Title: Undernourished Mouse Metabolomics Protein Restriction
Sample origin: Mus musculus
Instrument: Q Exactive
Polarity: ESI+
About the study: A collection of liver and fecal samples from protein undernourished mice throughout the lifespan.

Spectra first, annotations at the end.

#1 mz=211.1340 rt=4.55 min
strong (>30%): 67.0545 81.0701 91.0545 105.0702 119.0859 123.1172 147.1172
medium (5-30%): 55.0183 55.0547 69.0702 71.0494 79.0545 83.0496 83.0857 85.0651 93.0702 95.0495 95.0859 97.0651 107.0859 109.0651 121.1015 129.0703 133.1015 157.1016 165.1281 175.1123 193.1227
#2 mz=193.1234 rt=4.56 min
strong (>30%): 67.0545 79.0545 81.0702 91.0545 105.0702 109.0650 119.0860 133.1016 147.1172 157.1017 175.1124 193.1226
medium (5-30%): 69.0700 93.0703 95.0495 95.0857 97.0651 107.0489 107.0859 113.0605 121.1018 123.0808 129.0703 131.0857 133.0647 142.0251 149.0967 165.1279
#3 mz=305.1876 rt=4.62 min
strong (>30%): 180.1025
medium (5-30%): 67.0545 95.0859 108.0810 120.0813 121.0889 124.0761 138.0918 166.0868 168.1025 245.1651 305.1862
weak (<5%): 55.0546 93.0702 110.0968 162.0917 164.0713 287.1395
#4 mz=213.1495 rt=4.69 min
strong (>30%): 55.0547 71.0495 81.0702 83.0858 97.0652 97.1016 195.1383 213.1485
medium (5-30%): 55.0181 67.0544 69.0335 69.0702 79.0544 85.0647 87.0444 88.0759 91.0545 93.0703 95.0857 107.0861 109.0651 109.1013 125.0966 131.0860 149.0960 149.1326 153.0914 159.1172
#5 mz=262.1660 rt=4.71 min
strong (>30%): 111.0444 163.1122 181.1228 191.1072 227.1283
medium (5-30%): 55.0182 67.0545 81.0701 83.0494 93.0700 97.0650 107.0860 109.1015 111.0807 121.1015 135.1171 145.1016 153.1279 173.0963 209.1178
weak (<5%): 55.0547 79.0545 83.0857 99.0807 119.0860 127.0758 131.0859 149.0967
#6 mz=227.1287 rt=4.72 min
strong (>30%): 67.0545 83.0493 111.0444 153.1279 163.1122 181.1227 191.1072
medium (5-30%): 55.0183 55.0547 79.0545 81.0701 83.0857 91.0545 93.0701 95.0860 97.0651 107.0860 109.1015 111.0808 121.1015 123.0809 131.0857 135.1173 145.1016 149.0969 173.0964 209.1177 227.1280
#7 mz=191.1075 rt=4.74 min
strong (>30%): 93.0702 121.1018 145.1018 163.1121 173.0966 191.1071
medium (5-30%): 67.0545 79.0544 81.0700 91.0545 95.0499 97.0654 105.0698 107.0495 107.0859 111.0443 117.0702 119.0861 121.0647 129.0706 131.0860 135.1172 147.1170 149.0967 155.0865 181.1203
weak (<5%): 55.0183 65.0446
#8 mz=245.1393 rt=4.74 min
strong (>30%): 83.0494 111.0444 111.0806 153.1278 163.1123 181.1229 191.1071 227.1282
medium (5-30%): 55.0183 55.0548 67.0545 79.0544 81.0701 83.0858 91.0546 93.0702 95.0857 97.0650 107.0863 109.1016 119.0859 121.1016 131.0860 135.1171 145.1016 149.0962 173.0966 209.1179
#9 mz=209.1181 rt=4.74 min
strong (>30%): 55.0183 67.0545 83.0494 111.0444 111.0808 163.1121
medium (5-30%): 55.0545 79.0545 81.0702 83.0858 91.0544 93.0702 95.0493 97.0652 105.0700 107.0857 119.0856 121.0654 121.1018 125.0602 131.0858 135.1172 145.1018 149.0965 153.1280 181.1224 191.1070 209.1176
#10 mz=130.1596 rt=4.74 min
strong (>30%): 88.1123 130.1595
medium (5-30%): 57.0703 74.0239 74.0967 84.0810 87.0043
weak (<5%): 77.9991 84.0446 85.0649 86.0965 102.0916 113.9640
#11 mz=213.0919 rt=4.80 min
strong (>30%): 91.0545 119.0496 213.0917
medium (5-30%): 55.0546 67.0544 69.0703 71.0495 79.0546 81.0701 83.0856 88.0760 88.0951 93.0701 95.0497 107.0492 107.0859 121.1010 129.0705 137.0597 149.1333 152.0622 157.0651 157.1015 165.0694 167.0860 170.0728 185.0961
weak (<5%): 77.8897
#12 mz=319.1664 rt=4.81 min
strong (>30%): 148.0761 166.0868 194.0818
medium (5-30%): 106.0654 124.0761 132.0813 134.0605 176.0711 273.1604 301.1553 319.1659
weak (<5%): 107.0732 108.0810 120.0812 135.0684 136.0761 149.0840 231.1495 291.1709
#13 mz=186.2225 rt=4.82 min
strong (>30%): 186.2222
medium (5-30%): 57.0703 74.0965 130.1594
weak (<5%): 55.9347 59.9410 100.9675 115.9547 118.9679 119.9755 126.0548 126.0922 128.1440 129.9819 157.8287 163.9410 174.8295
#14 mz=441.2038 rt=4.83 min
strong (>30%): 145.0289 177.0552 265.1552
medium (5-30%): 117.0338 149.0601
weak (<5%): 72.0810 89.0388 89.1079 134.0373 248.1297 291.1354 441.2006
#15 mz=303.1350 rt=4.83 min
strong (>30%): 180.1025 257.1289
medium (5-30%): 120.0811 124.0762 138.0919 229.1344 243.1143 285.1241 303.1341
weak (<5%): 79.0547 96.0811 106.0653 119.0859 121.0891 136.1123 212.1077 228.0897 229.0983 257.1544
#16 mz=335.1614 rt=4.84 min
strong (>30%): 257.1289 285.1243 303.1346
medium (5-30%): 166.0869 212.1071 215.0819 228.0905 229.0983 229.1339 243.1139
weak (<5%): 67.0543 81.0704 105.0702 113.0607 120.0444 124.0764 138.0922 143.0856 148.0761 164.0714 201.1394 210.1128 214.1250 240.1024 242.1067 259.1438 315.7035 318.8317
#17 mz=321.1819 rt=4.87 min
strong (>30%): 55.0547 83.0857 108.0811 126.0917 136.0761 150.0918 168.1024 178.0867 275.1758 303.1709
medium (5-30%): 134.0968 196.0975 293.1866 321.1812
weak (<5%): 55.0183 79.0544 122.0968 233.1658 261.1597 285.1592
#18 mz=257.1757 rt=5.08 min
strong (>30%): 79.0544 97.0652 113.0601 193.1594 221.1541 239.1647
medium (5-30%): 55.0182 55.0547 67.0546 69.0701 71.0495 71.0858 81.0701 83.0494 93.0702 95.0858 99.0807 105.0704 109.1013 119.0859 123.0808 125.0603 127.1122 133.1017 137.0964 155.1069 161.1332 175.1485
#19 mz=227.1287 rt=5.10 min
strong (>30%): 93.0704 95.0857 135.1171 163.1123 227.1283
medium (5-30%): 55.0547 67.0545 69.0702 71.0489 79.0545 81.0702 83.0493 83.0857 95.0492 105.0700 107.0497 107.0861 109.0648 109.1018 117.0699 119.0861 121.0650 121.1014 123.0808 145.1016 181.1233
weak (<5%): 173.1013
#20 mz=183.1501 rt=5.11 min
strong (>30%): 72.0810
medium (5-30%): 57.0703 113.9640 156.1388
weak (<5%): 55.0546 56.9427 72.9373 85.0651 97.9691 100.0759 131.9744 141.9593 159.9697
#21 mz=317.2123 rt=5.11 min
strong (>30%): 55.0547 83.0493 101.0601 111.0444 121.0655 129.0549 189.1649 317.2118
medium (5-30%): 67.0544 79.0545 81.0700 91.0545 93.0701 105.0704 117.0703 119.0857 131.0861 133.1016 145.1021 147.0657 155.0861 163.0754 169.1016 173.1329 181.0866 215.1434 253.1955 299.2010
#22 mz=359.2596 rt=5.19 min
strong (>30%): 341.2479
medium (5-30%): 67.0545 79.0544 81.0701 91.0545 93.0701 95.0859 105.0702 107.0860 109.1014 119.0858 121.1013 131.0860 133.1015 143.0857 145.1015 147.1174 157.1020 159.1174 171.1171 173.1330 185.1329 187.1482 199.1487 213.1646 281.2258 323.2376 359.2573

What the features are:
1 (211.1340): Ion formula C12H19O3+; adduct and structure open. May be an in-source fragment. Confidence 1.00.
2 (193.1234): Ion formula C12H17O2+; adduct and structure open. May be an in-source fragment. Confidence 1.00.
3 (305.1876): Ion formula C17H25N2O3+; adduct and structure open.
4 (213.1495): Ion formula C12H21O3+; adduct and structure open.
5 (262.1660): [M+NH4]+ of C12H20O5. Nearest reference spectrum 4-Oxododecanedioic acid, O=C(O)CCCCCCCC(=O)CCC(=O)O; the fit is partial, so an isomer is as likely. In shorthand, FA 12:2;O3. Belongs to Organic acids and derivatives / Keto acids and derivatives.
6 (227.1287): Ion formula C12H19O4+; adduct and structure open. May be an in-source fragment.
7 (191.1075): Ion formula C12H15O2+; adduct and structure open.
8 (245.1393): Likely formula C12H20O5 ([M+H]+, ion C12H21O5+). Confidence 0.97.
Ranked candidates for C12H20O5 [M+H]+: 4-Oxododecanedioic acid, O=C(O)CCCCCCCC(=O)CCC(=O)O, p=18%; other, p=82%
9 (209.1181): Ion formula C12H17O3+; adduct and structure open. Confidence 1.00.
10 (130.1596): Ion formula C8H20N+; adduct and structure open. Likely class: Organonitrogen compounds.
11 (213.0919): Ion formula C14H13O2+; adduct and structure open.
12 (319.1664): Ion formula C17H23N2O4+; adduct and structure open.
13 (186.2225): Ion formula C12H28N+; adduct and structure open. Likely class: Organonitrogen compounds.
14 (441.2038): [M+H]+ of C24H28N2O6. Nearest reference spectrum Diferuloyl putrescine, COc1cc(C=CC(=O)NCCCCNC(=O)C=Cc2ccc(O)c(OC)c2)ccc1O; the fit is partial, so an isomer is as likely. Class: Benzenoids > Phenols.
15 (303.1350): Ion formula C16H19N2O4+; adduct and structure open. Confidence 0.99.
16 (335.1614): Likely formula C17H22N2O5 ([M+H]+, ion C17H23N2O5+).
17 (321.1819): Likely formula C17H24N2O4 ([M+H]+, ion C17H25N2O4+).
18 (257.1757): Likely formula C14H24O4 ([M+H]+, ion C14H25O4+).
19 (227.1287): Ion formula C12H19O4+; adduct and structure open.
20 (183.1501): Likely formula C10H18N2O ([M+H]+, ion C10H19N2O+).
21 (317.2123): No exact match. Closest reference: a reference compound, CCC=CCC(O)C=CC1C(O)CC2OC(=CCCCC(=O)O)CC21 ([M+H]+ 351.2166), shifted by -34.0055 (-H2O2). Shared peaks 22, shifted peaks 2. So [M+H]+ of C20H28O3. The link is tentative.
22 (359.2596): Ion formula C23H35O3+; adduct and structure open. Likely class: Steroids and steroid derivatives. Confidence 1.00.
